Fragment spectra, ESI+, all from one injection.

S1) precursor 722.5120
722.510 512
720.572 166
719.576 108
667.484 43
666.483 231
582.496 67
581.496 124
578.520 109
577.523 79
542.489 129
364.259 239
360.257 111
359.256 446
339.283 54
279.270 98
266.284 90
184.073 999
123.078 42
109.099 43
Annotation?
Composition C41H73NO7P+; not identified further. Likely class: Glycerophospholipids. It comes off at 11.0 min.
Fragment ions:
184.073: C5H15NO4P+
266.284: C18H36N+
359.256: C23H35O3+
364.259: C18H39NO4P+
542.489: C36H64NO2+
582.496: C35H69NO3P+
666.483: C38H69NO6P+
722.510: precursor

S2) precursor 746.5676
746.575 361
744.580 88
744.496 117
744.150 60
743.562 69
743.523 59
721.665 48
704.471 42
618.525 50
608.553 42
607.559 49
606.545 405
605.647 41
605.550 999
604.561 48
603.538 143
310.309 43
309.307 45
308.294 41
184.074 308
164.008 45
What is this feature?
Composition C41H81NO8P+; not identified further. Likely class: Glycerophospholipids. It comes off at 14.6 min.
Fragment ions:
184.074: C5H15NO4P+
308.294: C20H38NO+
310.309: C20H40NO+
604.561: C39H74NO3+
605.550: C39H73O4+
606.545: C38H72NO4+
746.575: precursor

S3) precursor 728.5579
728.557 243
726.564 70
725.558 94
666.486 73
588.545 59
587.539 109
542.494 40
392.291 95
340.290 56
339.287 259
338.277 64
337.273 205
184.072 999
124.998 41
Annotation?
Composition C41H79NO7P+; not identified further. Likely class: Glycerophospholipids. It comes off at 11.1 min.
Fragment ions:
124.998: C2H6O4P+
184.072: C5H15NO4P+
337.273: C21H37O3+
339.287: C21H39O3+
587.539: C39H71O3+
588.545: C35H75NO3P+
666.486: C38H69NO6P+
728.557: precursor

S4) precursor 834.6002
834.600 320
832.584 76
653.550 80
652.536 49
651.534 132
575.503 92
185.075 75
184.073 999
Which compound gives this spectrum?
[M+H]+ of PC 40:6, C48H84NO8P. It comes off at 11.0 min.
Fragment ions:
184.073: C5H15NO4P+
575.503: C37H67O4+
834.600: precursor

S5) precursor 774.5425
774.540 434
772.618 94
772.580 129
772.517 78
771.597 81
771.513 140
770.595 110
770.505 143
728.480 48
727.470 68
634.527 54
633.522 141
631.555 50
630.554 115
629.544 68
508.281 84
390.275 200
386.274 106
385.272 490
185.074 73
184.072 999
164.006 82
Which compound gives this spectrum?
Composition C45H77NO7P+; not identified further. Likely class: Glycerophospholipids. It comes off at 11.6 min.
Fragment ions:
184.072: C5H15NO4P+
508.281: C27H43NO6P+
633.522: C43H69O3+
774.540: precursor

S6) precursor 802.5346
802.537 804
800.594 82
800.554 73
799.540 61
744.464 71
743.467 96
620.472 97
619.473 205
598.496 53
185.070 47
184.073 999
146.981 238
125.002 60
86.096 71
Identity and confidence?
Composition C44H78NNaO8P+; not identified further. Likely class: Glycerophospholipids. This ion alone may not settle the call. It comes off at 11.1 min.
Fragment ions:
86.096: C5H12N+
146.981: C2H5NaO4P+
619.473: C41H63O4+
620.472: C35H68NNaO4P+
802.537: precursor

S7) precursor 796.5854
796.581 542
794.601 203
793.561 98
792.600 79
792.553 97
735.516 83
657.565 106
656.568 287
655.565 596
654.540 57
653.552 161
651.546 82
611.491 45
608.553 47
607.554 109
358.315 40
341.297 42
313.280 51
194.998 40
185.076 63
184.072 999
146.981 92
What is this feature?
Composition C45H83NO8P+; not identified further. Likely class: Glycerophospholipids. It comes off at 11.3 min.
Fragment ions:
184.072: C5H15NO4P+
651.546: C40H76O4P+
653.552: C43H73O4+
655.565: C43H75O4+
796.581: precursor

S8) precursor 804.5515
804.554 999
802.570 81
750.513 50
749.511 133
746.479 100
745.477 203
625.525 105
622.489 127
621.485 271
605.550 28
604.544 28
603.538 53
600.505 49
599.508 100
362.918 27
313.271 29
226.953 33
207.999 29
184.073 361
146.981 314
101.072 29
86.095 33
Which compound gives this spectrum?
Composition C44H80NNaO8P+; not identified further. Likely class: Glycerophospholipids. It comes off at 14.6 min.
Fragment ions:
86.095: C5H12N+
146.981: C2H5NaO4P+
313.271: C19H37O3+
599.508: C34H73NaO4P+
605.550: C39H73O4+
745.477: C41H71NaO8P+
804.554: precursor

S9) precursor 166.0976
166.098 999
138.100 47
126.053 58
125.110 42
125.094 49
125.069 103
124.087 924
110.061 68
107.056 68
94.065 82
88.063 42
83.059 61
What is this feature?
Likely formula C8H11N3O ([M+H]+, ion C8H12N3O+). Likely class: Organonitrogen compounds. It comes off at 13.0 min.
Chance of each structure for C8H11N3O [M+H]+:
N-(4,6-dimethylpyrimidin-2-yl)acetamide, CC(=O)Nc1nc(C)cc(C)n1 5%
N-(2,5-dimethylpyrimidin-4-yl)acetamide, CC(=O)Nc1nc(C)ncc1C (in silico) 5%
something else 90%
Fragment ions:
83.059: C4H7N2+
94.065: C6H8N+
110.061: C6H8NO+
124.087: C6H10N3+
166.098: precursor

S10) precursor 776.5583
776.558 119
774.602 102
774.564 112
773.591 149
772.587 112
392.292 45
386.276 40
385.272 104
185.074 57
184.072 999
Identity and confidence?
Composition C45H79NO7P+; not identified further. Likely class: Glycerophospholipids. It comes off at 10.7 min.
Fragment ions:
184.072: C5H15NO4P+
776.558: precursor

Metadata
Organism: Mus musculus
Mass spectrometer: maXis
Health: autism spectrum disorder model
Project: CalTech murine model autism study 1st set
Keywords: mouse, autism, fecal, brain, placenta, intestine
